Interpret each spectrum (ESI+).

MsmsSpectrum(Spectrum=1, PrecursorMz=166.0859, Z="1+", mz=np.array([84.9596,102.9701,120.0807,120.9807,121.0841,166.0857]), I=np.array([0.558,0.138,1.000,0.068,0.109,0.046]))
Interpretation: Ion C9H12NO2+, likely [M+H]+ of C9H11NO2; structure open. Retention 0.7 min.
Peak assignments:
120.0807 = C8H10N+
166.0857 = C9H12NO2+ (precursor)
Candidates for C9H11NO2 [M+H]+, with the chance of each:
0.42 Phenylalanine, NC(Cc1ccccc1)C(=O)O
0.58 none of these

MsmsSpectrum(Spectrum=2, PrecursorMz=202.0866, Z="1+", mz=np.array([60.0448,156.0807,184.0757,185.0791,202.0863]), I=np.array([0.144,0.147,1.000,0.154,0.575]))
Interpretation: Level 4: C12H11NO2 | [M+H]+. Retention 0.8 min.
Peak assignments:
60.0448 = C2H6NO+
156.0807 = C11H10N+
184.0757 = C12H10NO+
202.0863 = C12H12NO2+ (precursor)

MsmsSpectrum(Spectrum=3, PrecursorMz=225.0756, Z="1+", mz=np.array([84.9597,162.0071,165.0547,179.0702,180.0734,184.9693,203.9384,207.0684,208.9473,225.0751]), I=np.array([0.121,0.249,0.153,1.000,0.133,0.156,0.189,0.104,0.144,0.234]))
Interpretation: Ion C11H13O5+, likely [M+H]+ of C11H12O5; structure open. Retention 2.0 min.
Peak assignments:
165.0547 = C9H9O3+
179.0702 = C10H11O3+
225.0751 = C11H13O5+ (precursor)

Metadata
Organism: Homo sapiens
Mass spectrometer: Q Exactive
Study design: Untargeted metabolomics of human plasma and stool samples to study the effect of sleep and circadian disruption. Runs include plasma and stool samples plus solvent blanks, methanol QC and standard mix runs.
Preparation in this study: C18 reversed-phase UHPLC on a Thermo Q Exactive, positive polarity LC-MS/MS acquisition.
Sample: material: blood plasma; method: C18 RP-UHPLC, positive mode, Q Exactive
Data set: ONR HumanStudy
